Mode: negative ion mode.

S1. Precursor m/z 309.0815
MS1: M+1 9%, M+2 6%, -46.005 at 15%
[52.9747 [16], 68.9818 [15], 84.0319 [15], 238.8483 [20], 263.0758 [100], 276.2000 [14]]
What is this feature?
No annotation. It comes off at 249 s. CE 30.

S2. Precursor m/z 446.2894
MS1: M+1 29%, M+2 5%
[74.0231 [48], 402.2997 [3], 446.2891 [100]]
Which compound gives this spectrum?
Ion C26H40NO5-, likely [M-H]- of C26H41NO5; structure open. Estimated probability 0.95. It comes off at 203 s. CE 30.
Peak assignments: 446.2891 = C26H40NO5- (precursor) | 402.2997 = C25H40NO3- (CO2 lost) | 74.0231 = C2H4NO2-
Possible structures for C26H41NO5 [M-H]- (probability): 7-oxo-glycolithocholate, CC(CCC(=O)NCC(=O)O)C1CCC2C3C(=O)CC4CC(O)CCC4(C)C3CCC12C 0.20 | CC(CCC(=O)NCC(=O)O)C1CCC2C3CCC4CC(=O)CCC4(C)C3CC(O)C12C (in silico) 0.05 | none of these 0.75

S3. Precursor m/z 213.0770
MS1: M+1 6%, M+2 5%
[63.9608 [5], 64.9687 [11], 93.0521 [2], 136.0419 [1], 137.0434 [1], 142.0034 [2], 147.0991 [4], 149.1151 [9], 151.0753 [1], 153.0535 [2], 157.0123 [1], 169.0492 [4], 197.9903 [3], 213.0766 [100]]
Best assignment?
Not annotated. It comes off at 232 s. CE 30.

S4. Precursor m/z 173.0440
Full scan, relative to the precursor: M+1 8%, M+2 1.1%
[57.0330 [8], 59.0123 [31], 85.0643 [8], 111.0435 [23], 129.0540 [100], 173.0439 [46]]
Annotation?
Composition C7H9O5-; not identified further. Estimated probability 0.92. It comes off at 211 s. CE 30.
Peak assignments: 173.0439 = C7H9O5- (precursor) | 129.0540 = C6H9O3- (CO2 lost) | 111.0435 = C6H7O2- (CH2O3 lost) | 85.0643 = C5H9O- (C2O4 lost) | 59.0123 = C2H3O2- | 57.0330 = C3H5O-

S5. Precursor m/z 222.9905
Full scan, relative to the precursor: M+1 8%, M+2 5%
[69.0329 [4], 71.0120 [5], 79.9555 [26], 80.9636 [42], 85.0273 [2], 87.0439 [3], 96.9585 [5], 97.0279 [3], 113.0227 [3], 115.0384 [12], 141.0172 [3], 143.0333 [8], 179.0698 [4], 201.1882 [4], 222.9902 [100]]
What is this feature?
Ion C6H7O7S-, likely [M-H]- of C6H8O7S; structure open. Estimated probability 0.97. It comes off at 226 s. CE 30.
Peak assignments: 222.9902 = C6H7O7S- (precursor) | 143.0333 = C6H7O4- (SO3 lost) | 141.0172 = C6H5O4- (H2O3S lost) | 115.0384 = C5H7O3- | 113.0227 = C5H5O3- | 97.0279 = C5H5O2- | 96.9585 = HO4S- | 87.0439 = C4H7O2- | 85.0273 = C4H5O2- | 80.9636 = HO3S- | 71.0120 = C3H3O2- | 69.0329 = C4H5O-

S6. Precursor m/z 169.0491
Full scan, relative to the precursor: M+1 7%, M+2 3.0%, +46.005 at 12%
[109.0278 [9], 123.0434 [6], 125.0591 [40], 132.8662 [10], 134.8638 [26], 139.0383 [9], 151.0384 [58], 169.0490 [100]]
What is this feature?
Composition C8H9O4-; not identified further. Estimated probability 0.91. It comes off at 189 s. CE 30.
Peak assignments: 169.0490 = C8H9O4- (precursor) | 151.0384 = C8H7O3- (H2O lost) | 139.0383 = C7H7O3- (CH2O lost) | 125.0591 = C7H9O2- (CO2 lost) | 123.0434 = C7H7O2- (CH2O2 lost) | 109.0278 = C6H5O2- (C2H4O2 lost)

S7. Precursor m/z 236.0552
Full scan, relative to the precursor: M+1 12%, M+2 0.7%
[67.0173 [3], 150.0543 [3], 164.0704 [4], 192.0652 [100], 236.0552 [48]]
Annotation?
Ion C11H10NO5-, likely [M-H]- of C11H11NO5; structure open. Estimated probability 0.99. It comes off at 237 s. CE 30.
Peak assignments: 236.0552 = C11H10NO5- (precursor) | 192.0652 = C10H10NO3- (CO2 lost) | 164.0704 = C9H10NO2- (C2O3 lost)
Possible structures for C11H11NO5 [M-H]- (probability): O=C(CN1C(=O)CCC1C(=O)O)c1ccco1 0.28 | 1-(furan-2-carbonyl)-5-oxopiperidine-2-carboxylic acid, O=C1CCC(C(=O)O)N(C(=O)c2ccco2)C1 0.06 | none of these 0.66

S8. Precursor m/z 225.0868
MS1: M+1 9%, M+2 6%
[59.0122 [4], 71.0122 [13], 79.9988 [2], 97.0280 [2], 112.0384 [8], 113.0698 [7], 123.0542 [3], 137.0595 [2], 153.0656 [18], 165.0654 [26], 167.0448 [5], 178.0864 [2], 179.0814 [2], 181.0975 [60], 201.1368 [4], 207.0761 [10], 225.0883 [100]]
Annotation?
Not annotated. It comes off at 243 s. CE 30.

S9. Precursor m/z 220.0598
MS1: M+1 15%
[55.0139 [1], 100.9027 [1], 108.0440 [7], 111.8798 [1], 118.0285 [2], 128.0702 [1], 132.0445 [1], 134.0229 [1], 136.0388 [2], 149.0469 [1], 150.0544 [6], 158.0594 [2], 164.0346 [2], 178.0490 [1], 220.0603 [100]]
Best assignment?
Ion C11H10NO4-, likely [M-H]- of C11H11NO4; structure open. Estimated probability 0.78. It comes off at 242 s. CE 30.
Peak assignments: 220.0603 = C11H10NO4- (precursor) | 178.0490 = C9H8NO3- (C2H2O lost) | 164.0346 = C8H6NO3- (C3H4O lost) | 158.0594 = C10H8NO- (CH2O3 lost) | 150.0544 = C8H8NO2- (C3H2O2 lost) | 136.0388 = C7H6NO2- (C4H4O2 lost) | 134.0229 = C7H4NO2- (C4H6O2 lost) | 132.0445 = C8H6NO- (C3H4O3 lost) | 118.0285 = C7H4NO- | 108.0440 = C6H6NO-

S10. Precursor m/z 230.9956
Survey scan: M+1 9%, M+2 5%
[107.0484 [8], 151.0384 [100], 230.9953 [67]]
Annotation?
Ion C8H7O6S-, likely [M-H]- of C8H8O6S; structure open. Estimated probability 0.99. It comes off at 194 s. CE 30.
Peak assignments: 230.9953 = C8H7O6S- (precursor) | 151.0384 = C8H7O3- (SO3 lost) | 107.0484 = C7H7O-
Possible structures for C8H8O6S [M-H]- (probability): 2-[4-(sulfooxy)phenyl]acetic acid, O=C(O)Cc1ccc(OS(=O)(=O)O)cc1 0.20 | 3-Hydroxyphenylaceitic acid sulfate, O=C(O)Cc1cccc(OS(=O)(=O)O)c1 0.04 | none of these 0.76

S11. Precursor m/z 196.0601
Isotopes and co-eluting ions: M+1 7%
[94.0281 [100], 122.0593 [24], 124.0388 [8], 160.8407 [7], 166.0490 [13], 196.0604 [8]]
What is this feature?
Ion C9H10NO4-, likely [M-H]- of C9H11NO4; structure open. Estimated probability 0.93. It comes off at 189 s. CE 30.
Peak assignments: 196.0604 = C9H10NO4- (precursor) | 166.0490 = C8H8NO3- (CH2O lost) | 124.0388 = C6H6NO2- (C3H4O2 lost) | 122.0593 = C7H8NO- (C2H2O3 lost) | 94.0281 = C5H4NO-
Possible structures for C9H11NO4 [M-H]- (probability): alapyridaine, CC(C(=O)[O-])[n+]1cc(O)ccc1CO 0.06 | 2-[2-formyl-5-(hydroxymethyl)pyrrol-1-yl]propanoic acid, CC(C(=O)O)n1c(C=O)ccc1CO (in silico) 0.03 | CCn1cc(C(=O)O)c(=O)cc1CO (in silico) 0.03 | none of these 0.88

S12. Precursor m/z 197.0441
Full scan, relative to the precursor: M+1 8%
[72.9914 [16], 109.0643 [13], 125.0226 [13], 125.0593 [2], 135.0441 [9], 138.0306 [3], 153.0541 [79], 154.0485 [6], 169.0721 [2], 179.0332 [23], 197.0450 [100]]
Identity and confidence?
Composition C9H9O5-; not identified further. Estimated probability 1.00. It comes off at 225 s. CE 30.
Peak assignments: 197.0450 = C9H9O5- (precursor) | 179.0332 = C9H7O4- (H2O lost) | 153.0541 = C8H9O3- (CO2 lost) | 135.0441 = C8H7O2- (CH2O3 lost) | 125.0226 = C6H5O3- (C3H4O2 lost) | 109.0643 = C7H9O- (C2O4 lost) | 72.9914 = C2HO3-

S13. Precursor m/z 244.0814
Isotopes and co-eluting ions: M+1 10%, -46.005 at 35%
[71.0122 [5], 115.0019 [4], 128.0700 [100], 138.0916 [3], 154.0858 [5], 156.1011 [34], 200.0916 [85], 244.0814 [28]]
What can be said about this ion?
Composition C10H14NO6-; not identified further. Estimated probability 1.00. It comes off at 230 s. CE 30.
Peak assignments: 244.0814 = C10H14NO6- (precursor) | 200.0916 = C9H14NO4- (CO2 lost) | 156.1011 = C8H14NO2- (C2O4 lost) | 154.0858 = C8H12NO2- (C2H2O4 lost) | 128.0700 = C6H10NO2- | 71.0122 = C3H3O2-

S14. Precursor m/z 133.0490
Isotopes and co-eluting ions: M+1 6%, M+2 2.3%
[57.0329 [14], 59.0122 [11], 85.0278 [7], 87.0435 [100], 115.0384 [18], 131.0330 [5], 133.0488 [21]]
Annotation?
Composition C5H9O4-; not identified further. Estimated probability 0.92. It comes off at 226 s. CE 30.
Peak assignments: 133.0488 = C5H9O4- (precursor) | 115.0384 = C5H7O3- (H2O lost) | 87.0435 = C4H7O2- (CH2O2 lost) | 85.0278 = C4H5O2- (CH4O2 lost) | 59.0122 = C2H3O2- (C3H6O2 lost) | 57.0329 = C3H5O- (C2H4O3 lost)

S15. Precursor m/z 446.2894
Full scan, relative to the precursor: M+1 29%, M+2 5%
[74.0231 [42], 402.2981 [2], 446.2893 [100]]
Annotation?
Ion C26H40NO5-, likely [M-H]- of C26H41NO5; structure open. Class: Steroids and steroid derivatives. Estimated probability 0.95. It comes off at 229 s. CE 30.
Peak assignments: 446.2893 = C26H40NO5- (precursor) | 402.2981 = C25H40NO3- (CO2 lost) | 74.0231 = C2H4NO2-
Possible structures for C26H41NO5 [M-H]- (probability): 7-oxo-glycolithocholate, CC(CCC(=O)NCC(=O)O)C1CCC2C3C(=O)CC4CC(O)CCC4(C)C3CCC12C 0.20 | CC(CCC(=O)NCC(=O)O)C1CCC2C3CCC4CC(=O)CCC4(C)C3CC(O)C12C (in silico) 0.05 | none of these 0.75

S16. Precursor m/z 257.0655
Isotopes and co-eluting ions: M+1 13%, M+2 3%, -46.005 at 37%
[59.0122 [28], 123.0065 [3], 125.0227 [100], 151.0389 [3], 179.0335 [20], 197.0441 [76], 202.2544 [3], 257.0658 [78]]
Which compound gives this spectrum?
Composition C11H13O7-; not identified further. Estimated probability 0.98. It comes off at 218 s. CE 30.
Peak assignments: 257.0658 = C11H13O7- (precursor) | 197.0441 = C9H9O5- (C2H4O2 lost) | 179.0335 = C9H7O4- (C2H6O3 lost) | 125.0227 = C6H5O3- | 59.0122 = C2H3O2-

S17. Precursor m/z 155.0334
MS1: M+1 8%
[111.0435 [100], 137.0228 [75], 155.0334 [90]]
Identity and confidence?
Ion C7H7O4-, likely [M-H]- of C7H8O4; structure open. Estimated probability 0.81. It comes off at 247 s. CE 30.
Peak assignments: 155.0334 = C7H7O4- (precursor) | 137.0228 = C7H5O3- (H2O lost) | 111.0435 = C6H7O2- (CO2 lost)
Possible structures for C7H8O4 [M-H]- (probability): 4,5-dihydroxycyclohexa-1,5-diene-1-carboxylic acid, O=C(O)C1=CCC(O)C(O)=C1 0.12 | cyclopent-4-ene-1,3-dicarboxylic acid, O=C(O)C1C=CC(C(=O)O)C1 0.07 | O=C(O)C1=CC=CC(O)C1O 0.07 | none of these 0.74

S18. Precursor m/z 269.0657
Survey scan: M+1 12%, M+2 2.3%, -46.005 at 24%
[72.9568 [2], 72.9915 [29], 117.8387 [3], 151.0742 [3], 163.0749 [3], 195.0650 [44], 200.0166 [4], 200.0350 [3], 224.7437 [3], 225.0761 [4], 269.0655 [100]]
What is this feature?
Composition C12H13O7-; not identified further. Estimated probability 0.97. It comes off at 238 s. CE 30.
Peak assignments: 269.0655 = C12H13O7- (precursor) | 225.0761 = C11H13O5- (CO2 lost) | 195.0650 = C10H11O4- (C2H2O3 lost) | 163.0749 = C10H11O2- | 151.0742 = C9H11O2- | 72.9915 = C2HO3-

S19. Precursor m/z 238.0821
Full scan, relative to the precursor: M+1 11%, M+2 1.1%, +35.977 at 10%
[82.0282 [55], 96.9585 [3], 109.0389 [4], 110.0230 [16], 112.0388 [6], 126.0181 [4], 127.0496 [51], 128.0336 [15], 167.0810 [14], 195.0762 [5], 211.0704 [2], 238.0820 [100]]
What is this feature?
Composition C10H12N3O4-; not identified further. Estimated probability 1.00. It comes off at 246 s. CE 30.
Peak assignments: 238.0820 = C10H12N3O4- (precursor) | 195.0762 = C9H11N2O3- (HNCO lost) | 167.0810 = C8H11N2O2- (C2HNO2 lost) | 128.0336 = C5H6NO3- | 127.0496 = C5H7N2O2- | 126.0181 = C5H4NO3- | 112.0388 = C5H6NO2- | 110.0230 = C5H4NO2- | 109.0389 = C5H5N2O- | 82.0282 = C4H4NO-

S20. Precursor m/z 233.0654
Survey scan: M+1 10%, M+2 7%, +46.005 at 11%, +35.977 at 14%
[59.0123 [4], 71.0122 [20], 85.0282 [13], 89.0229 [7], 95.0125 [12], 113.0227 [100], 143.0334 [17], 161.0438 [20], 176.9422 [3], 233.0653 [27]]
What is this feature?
Composition C9H13O7-; not identified further. Estimated probability 0.98. It comes off at 201 s. CE 30.
Peak assignments: 233.0653 = C9H13O7- (precursor) | 161.0438 = C6H9O5- (C3H4O2 lost) | 143.0334 = C6H7O4- (C3H6O3 lost) | 113.0227 = C5H5O3- | 95.0125 = C5H3O2- | 89.0229 = C3H5O3- | 85.0282 = C4H5O2- | 71.0122 = C3H3O2- | 59.0123 = C2H3O2-

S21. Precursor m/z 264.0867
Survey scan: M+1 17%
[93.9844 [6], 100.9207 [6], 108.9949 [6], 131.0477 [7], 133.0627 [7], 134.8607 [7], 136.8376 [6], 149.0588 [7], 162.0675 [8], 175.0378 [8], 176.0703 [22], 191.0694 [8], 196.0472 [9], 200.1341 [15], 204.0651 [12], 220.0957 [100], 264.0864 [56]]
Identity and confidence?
Composition C13H14NO5-; not identified further. Estimated probability 0.99. It comes off at 198 s. CE 30.
Peak assignments: 264.0864 = C13H14NO5- (precursor) | 220.0957 = C12H14NO3- (CO2 lost) | 204.0651 = C11H10NO3- (C2H4O2 lost) | 191.0694 = C11H11O3- (C2H3NO2 lost) | 176.0703 = C10H10NO2- (C3H4O3 lost) | 175.0378 = C10H7O3- (C3H7NO2 lost) | 149.0588 = C9H9O2- | 131.0477 = C9H7O-

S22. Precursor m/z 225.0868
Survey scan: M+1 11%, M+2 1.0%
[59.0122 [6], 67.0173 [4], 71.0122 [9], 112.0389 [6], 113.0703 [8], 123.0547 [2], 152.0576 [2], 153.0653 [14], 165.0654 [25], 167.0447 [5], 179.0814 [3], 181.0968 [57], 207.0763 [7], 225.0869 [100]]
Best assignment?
Composition C10H13N2O4-; not identified further. Class: Carboxylic acids and derivatives. Estimated probability 1.00. It comes off at 237 s. CE 30.
Peak assignments: 225.0869 = C10H13N2O4- (precursor) | 207.0763 = C10H11N2O3- (H2O lost) | 181.0968 = C9H13N2O2- (CO2 lost) | 179.0814 = C9H11N2O2- (CH2O2 lost) | 167.0447 = C7H7N2O3- (C3H6O lost) | 165.0654 = C8H9N2O2- (C2H4O2 lost) | 153.0653 = C7H9N2O2- (C3H4O2 lost) | 113.0703 = C5H9N2O- | 112.0389 = C5H6NO2- | 71.0122 = C3H3O2- | 67.0173 = C4H3O- | 59.0122 = C2H3O2-

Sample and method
Sample origin: Homo sapiens
Acquired on: Thermo Q Exactive Plus Orbitrap
Run details: method: HILIC, negative mode; time: time point 13; material: jejunum lumen supernatant; factor: Time point 13
Project: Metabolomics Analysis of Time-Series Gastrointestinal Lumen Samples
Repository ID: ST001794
